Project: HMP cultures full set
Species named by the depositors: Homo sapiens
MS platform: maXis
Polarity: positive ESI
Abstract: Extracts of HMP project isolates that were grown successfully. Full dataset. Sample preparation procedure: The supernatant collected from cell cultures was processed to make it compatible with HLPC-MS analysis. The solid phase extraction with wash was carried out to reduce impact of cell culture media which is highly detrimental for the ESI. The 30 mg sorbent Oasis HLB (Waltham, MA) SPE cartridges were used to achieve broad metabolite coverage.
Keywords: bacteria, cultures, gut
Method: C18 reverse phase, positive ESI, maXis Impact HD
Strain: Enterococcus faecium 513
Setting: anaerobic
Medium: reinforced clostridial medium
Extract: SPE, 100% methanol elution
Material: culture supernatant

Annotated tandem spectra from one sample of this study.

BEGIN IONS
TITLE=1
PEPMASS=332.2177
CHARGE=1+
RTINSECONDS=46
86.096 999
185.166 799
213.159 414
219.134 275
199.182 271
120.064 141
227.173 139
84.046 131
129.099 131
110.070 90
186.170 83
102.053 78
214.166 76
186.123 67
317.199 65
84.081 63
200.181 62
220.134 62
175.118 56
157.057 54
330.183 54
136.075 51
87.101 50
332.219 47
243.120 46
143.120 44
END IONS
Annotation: Ion C15H30N3O5+, likely [M+H]+ of C15H29N3O5; structure open. Confidence 0.96.
Chance of each structure for C15H29N3O5 [M+H]+: Ile-Val-Thr, CCC(C)C(N)C(=O)NC(C(=O)NC(C(=O)O)C(C)O)C(C)C: 0.26 | Leu-Val-Thr, CC(C)CC(N)C(=O)NC(C(=O)NC(C(=O)O)C(C)O)C(C)C: 0.21 | not listed: 0.53
Annotated peaks: 84.081: C5H10N+ | 86.096: C5H12N+ | 136.075: C8H10NO+ | 185.166: C10H21N2O+ | 186.123: C8H16N3O2+ | 199.182: C11H23N2O+ | 213.159: C11H21N2O2+ | 219.134: C9H19N2O4+ | 220.134: C13H18NO2+ | 332.219: C15H30N3O5+ (precursor)

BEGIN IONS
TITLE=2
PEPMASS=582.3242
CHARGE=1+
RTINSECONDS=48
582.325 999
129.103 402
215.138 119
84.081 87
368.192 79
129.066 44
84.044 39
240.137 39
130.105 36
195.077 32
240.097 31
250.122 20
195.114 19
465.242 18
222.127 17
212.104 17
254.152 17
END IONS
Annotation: Ion C26H44N7O8+, likely [M+H]+ of C26H43N7O8; structure open. Likely class: Polypeptides. Confidence 0.97.
Annotated peaks: 84.044: C4H6NO+ | 84.081: C5H10N+ | 129.066: C5H9N2O2+ | 129.103: C6H13N2O+ | 195.077: C9H11N2O3+ | 212.104: C9H14N3O3+ | 215.138: C10H19N2O3+ | 222.127: C16H16N+ | 240.137: C16H18NO+ | 250.122: C17H16NO+ | 368.192: C16H26N5O5+ | 582.325: C26H44N7O8+ (precursor)

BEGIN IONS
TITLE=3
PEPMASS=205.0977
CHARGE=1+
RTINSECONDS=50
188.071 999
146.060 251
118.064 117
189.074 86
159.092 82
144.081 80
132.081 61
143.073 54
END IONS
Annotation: Level 2: Tryptophan | C11H12N2O2 | [M+H]+ | NC(Cc1c[nH]c2ccccc12)C(=O)O The isomer O=C(O)CNCc1c[nH]c2ccccc12 fits about as well.
Annotated peaks: 118.064: C8H8N+ (loss of C3H5NO2) | 132.081: C9H10N+ (loss of C2H3NO2) | 144.081: C10H10N+ (loss of CH3NO2) | 146.060: C9H8NO+ (loss of C2H5NO) | 159.092: C10H11N2+ (loss of CH2O2) | 188.071: C11H10NO2+ (loss of NH3)

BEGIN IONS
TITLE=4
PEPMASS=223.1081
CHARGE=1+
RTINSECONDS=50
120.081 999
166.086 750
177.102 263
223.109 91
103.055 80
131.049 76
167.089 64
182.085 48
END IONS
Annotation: [M+H]+, C11H14N2O3, NCC(=O)NC(Cc1ccccc1)C(=O)O, Glycyl-L-phenylalanine [level 2].
Annotated peaks: 103.055: C8H7+ | 120.081: C8H10N+ phenylalanine immonium | 131.049: C9H7O+ (loss of C2H8N2O2) | 166.086: C9H12NO2+ (loss of C2H3NO) | 177.102: C10H13N2O+ (loss of CH2O2) | 223.109: C11H15N2O3+ (precursor)

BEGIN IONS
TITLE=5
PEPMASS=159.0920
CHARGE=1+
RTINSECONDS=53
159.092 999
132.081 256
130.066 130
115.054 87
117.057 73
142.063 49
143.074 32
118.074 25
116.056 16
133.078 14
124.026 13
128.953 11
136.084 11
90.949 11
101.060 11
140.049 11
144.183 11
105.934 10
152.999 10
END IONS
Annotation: Ion C10H11N2+, likely [M+H]+ of C10H10N2; structure open. Confidence 0.91.
Chance of each structure for C10H10N2 [M+H]+: 1,2,3,4-tetrahydropyrrolo[2,3-b]indole, c1ccc2c3c([nH]c2c1)NCC3: 0.39 | 3-(aziridin-2-yl)-1H-indole, c1ccc2c(C3CN3)c[nH]c2c1: 0.10 | 2-(1H-indol-3-yl)ethanimine, N=CCc1c[nH]c2ccccc12: 0.06 | not listed: 0.45
Annotated peaks: 115.054: C9H7+ (loss of CH4N2) | 117.057: C8H7N+• | 130.066: C9H8N+ (loss of CH3N) | 132.081: C9H10N+ (loss of HCN) | 143.074: C10H9N+• | 159.092: C10H11N2+ (precursor)

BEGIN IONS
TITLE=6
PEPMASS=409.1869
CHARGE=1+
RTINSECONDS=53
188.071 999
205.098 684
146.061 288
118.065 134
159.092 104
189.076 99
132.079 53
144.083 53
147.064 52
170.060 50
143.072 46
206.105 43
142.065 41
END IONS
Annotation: The ion is C22H25N4O4+. Confidence 0.99.
Annotated peaks: 118.065: C8H8N+ | 142.065: C10H8N+ | 146.061: C9H8NO+ | 159.092: C10H11N2+ | 170.060: C11H8NO+ | 188.071: C11H10NO2+ | 205.098: C11H13N2O2+

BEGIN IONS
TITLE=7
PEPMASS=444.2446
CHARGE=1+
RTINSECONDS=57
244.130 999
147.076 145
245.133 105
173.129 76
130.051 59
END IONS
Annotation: Ion C19H34N5O7+, likely [M+H]+ of C19H33N5O7; structure open. Confidence 0.99.
Chance of each structure for C19H33N5O7 [M+H]+: CCC(C)C(NC(=O)C(N)CO)C(=O)N1CCCC1C(=O)NC(CCC(N)=O)C(=O)O (in silico): 0.13 | CC(C)CC(NC(=O)C(N)CO)C(=O)N1CCCC1C(=O)NC(CCC(N)=O)C(=O)O (in silico): 0.06 | not listed: 0.81
Annotated peaks: 130.051: C5H8NO3+ | 147.076: C5H11N2O3+ | 173.129: C8H17N2O2+ | 244.130: C10H18N3O4+

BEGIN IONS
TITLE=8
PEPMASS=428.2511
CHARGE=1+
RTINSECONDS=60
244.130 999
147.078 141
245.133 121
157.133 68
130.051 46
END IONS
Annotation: Ion C19H34N5O6+, likely [M+H]+ of C19H33N5O6; structure open. Confidence 1.00.
Chance of each structure for C19H33N5O6 [M+H]+: CCC(C)C(NC(=O)C(C)N)C(=O)N1CCCC1C(=O)NC(CCC(N)=O)C(=O)O (in silico): 0.14 | CC(C)CC(NC(=O)C(C)N)C(=O)N1CCCC1C(=O)NC(CCC(N)=O)C(=O)O (in silico): 0.09 | not listed: 0.77
Annotated peaks: 130.051: C5H8NO3+ | 147.078: C8H9N3+• | 157.133: C8H17N2O+ | 244.130: C10H18N3O4+

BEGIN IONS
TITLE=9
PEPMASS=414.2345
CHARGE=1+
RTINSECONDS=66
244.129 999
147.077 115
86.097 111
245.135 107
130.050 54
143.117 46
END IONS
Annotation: Ion C18H32N5O6+, likely [M+H]+ of C18H31N5O6; structure open. Confidence 0.96.
Chance of each structure for C18H31N5O6 [M+H]+: CCC(C)C(NC(=O)CN)C(=O)N1CCCC1C(=O)NC(CCC(N)=O)C(=O)O (in silico): 0.11 | CC(C)CC(NC(=O)CN)C(=O)N1CCCC1C(=O)NC(CCC(N)=O)C(=O)O (in silico): 0.05 | not listed: 0.84
Annotated peaks: 86.097: C5H12N+ | 130.050: C5H8NO3+ | 143.117: C7H15N2O+ | 147.077: C5H11N2O3+ | 244.129: C10H18N3O4+

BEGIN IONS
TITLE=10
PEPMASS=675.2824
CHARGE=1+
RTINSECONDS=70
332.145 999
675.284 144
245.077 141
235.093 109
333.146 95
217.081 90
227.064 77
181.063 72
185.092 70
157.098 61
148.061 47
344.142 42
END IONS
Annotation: The ion is C27H43N6O14+. Confidence 0.99.
Annotated peaks: 157.098: C7H13N2O2+ | 185.092: C8H13N2O3+ | 217.081: C8H13N2O5+

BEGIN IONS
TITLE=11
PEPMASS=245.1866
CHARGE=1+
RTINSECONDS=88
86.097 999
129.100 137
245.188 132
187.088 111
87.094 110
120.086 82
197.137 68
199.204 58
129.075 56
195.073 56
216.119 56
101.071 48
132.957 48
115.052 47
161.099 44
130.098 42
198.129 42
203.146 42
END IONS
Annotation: Ion C12H25N2O3+, likely [M+H]+ of C12H24N2O3; structure open. Confidence 0.94.
Chance of each structure for C12H24N2O3 [M+H]+: Leucylleucine, CC(C)CC(N)C(=O)NC(CC(C)C)C(=O)O: 0.08 | H-Leu-Ile-OH, CCC(C)C(NC(=O)C(N)CC(C)C)C(=O)O: 0.06 | H-Ile-Leu-OH, CCC(C)C(N)C(=O)NC(CC(C)C)C(=O)O: 0.04 | not listed: 0.82
Annotated peaks: 86.097: C5H12N+ | 101.071: C4H9N2O+ | 245.188: C12H25N2O3+ (precursor)

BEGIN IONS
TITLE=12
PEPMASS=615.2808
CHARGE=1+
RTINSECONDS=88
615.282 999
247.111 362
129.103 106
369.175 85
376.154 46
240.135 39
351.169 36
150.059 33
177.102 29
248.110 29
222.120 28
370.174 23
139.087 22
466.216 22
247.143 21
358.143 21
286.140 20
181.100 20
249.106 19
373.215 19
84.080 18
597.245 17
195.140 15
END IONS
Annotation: Ion C26H43N6O9S+, likely [M+H]+ of C26H42N6O9S; structure open. Confidence 0.93.
Chance of each structure for C26H42N6O9S [M+H]+: CSCCC(NC(=O)C1CCCN1C(=O)C(CCC(=O)O)NC(=O)C(CCCCN)NC(=O)C1CCC(=O)N1)C(=O)O (in silico): 0.23 | not listed: 0.77
Annotated peaks: 84.080: C5H10N+ | 129.103: C6H13N2O+ | 139.087: C7H11N2O+ | 150.059: C5H12NO2S+ | 177.102: C10H13N2O+ | 222.120: C6H16N5O4+ | 240.135: C11H18N3O3+ | 247.143: C14H19N2O2+ | 248.110: C14H18NOS+ | 249.106: C13H17N2OS+ | 286.140: C12H20N3O5+ | 351.169: C13H27N4O5S+ | 466.216: C22H32N3O8+ | 615.282: C26H43N6O9S+ (precursor)

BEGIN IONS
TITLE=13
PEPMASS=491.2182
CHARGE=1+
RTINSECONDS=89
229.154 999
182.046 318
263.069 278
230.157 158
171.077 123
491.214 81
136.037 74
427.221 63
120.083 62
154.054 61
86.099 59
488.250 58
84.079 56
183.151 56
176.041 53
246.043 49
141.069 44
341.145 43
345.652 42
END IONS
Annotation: Ion C20H35N4O8S+, likely [M+H]+ of C20H34N4O8S; structure open. Confidence 0.91.
Annotated peaks: 120.083: C5H14NS+ | 141.069: C11H9+ | 154.054: C4H12NO3S+ | 171.077: C7H11N2O3+ | 229.154: C11H21N2O3+ | 246.043: C9H12NO5S+ | 491.214: C20H35N4O8S+ (precursor)

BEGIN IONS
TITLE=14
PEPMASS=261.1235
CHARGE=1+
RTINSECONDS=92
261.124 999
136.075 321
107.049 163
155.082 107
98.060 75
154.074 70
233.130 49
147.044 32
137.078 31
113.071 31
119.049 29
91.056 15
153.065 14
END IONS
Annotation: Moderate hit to cyclo(tyrosyl-prolyl), O=C1C(Cc2ccc(O)cc2)N=C(O)C2CCCN12; C14H16N2O3 as [M+H]+. The formula is firmer than the structure.
Annotated peaks: 98.060: C5H8NO+ | 107.049: C7H7O+ | 113.071: C5H9N2O+ | 119.049: C8H7O+ | 136.075: C8H10NO+ | 147.044: C9H7O2+ | 153.065: C7H9N2O2+ | 154.074: C7H10N2O2+• | 155.082: C7H11N2O2+ | 233.130: C13H17N2O2+ (loss of CO) | 261.124: C14H17N2O3+ (precursor)

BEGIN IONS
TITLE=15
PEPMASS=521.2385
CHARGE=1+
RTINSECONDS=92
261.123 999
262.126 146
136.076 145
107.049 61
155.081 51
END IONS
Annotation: The ion is C28H33N4O6+. Likely class: Carboxylic acids and derivatives. Confidence 1.00.
Annotated peaks: 107.049: C7H7O+ | 136.076: C8H10NO+ | 155.081: C7H11N2O2+ | 261.123: C14H17N2O3+

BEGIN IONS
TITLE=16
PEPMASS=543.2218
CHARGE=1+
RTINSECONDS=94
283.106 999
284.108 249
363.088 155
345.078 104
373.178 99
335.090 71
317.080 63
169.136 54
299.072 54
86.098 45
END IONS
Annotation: The ion is C28H32N4NaO6+. Confidence 0.98.
Annotated peaks: 299.072: C20H11O3+ | 345.078: C21H13O5+ | 363.088: C21H15O6+

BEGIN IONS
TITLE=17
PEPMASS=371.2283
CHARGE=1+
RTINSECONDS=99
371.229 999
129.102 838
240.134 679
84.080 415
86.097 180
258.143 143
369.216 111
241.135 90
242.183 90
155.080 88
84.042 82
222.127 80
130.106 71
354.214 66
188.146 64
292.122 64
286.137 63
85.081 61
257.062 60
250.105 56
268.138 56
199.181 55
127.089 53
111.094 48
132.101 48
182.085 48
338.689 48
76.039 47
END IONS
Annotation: The ion is C17H31N4O5+. Confidence 1.00.
Chance of each structure: Glu-Lys-Leu, CC(C)CC(NC(=O)C(CCCCN)NC(=O)C(N)CCC(=O)O)C(=O)O as [M+H-H2O]+: 0.06 | CC(C)CC(NC(=O)C(CCCCN)NC(=O)C1CCC(=O)N1)C(=O)O as [M+H]+ (in silico): 0.04 | Glu-Lys-Ile, CCC(C)C(NC(=O)C(CCCCN)NC(=O)C(N)CCC(=O)O)C(=O)O as [M+H-H2O]+: 0.04 | not listed: 0.86
Annotated peaks: 76.039: C2H6NO2+ | 84.080: C5H10N+ | 86.097: C5H12N+ | 129.102: C6H13N2O+ | 155.080: C7H11N2O2+ | 199.181: C11H23N2O+ | 222.127: C16H16N+ | 240.134: C11H18N3O3+ | 258.143: C11H20N3O4+ | 371.229: C17H31N4O5+ (precursor)

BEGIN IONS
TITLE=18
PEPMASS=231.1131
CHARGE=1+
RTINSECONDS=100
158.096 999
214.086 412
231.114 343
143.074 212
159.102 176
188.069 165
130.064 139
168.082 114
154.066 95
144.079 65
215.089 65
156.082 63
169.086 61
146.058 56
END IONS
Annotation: Tetrahydroharman-3-carboxylic acid, C13H14N2O2, [M+H]+, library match (level 2). SMILES CC1NC(C(=O)O)Cc2c1[nH]c1ccccc21 A positional isomer or stereoisomer could give the same spectrum.
Annotated peaks: 130.064: C9H8N+ indolylmethyl (quinolinium) | 143.074: C10H9N+• | 154.066: C11H8N+ (loss of C2H7NO2) | 156.082: C11H10N+ (loss of C2H5NO2) | 158.096: C11H12N+ (loss of C2H3NO2) | 168.082: C12H10N+ (loss of CH5NO2) | 214.086: C13H12NO2+ (loss of NH3) | 231.114: C13H15N2O2+ (precursor)

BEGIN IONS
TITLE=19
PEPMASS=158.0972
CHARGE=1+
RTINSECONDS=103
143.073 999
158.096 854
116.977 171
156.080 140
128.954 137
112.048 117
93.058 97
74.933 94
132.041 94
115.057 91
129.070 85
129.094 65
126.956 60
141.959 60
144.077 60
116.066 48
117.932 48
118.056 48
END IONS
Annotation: The ion is C11H12N+. May be an in-source fragment. Confidence 0.95.
Annotated peaks: 129.070: C10H9+ (loss of CH3N) | 143.073: C10H9N+• | 158.096: C11H12N+ (precursor)

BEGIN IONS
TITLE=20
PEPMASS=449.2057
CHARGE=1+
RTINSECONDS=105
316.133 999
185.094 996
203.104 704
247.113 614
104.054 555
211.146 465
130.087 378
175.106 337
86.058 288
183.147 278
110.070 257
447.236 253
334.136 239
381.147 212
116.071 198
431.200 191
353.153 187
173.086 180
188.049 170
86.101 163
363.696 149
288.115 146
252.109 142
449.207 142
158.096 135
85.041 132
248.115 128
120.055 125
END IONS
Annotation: Ion C18H33N4O7S+, likely [M+H]+ of C18H32N4O7S; structure open. Confidence 0.91.
Chance of each structure for C18H32N4O7S [M+H]+: CSCCC(NC(=O)C(NC(=O)C(N)C(C)O)C(C)O)C(=O)N1CCCC1C(=O)O: 0.54 | not listed: 0.46
Annotated peaks: 104.054: C4H10NS+ | 110.070: C5H8N3+ | 116.071: C5H10NO2+ | 120.055: C6H6N3+ | 130.087: C6H12NO2+ | 158.096: C11H12N+ | 173.086: C6H13N4S+ | 175.106: C7H15N2O3+ | 185.094: C11H11N3+• | 203.104: C8H15N2O4+ | 211.146: C11H19N2O2+ | 247.113: C10H19N2O3S+ | 252.109: C9H18NO7+ | 288.115: C15H18N3OS+ | 316.133: C13H22N3O4S+ | 334.136: C17H22N2O3S+• | 353.153: C17H25N2O4S+ (loss of CH8N2O3) | 449.207: C18H33N4O7S+ (precursor)
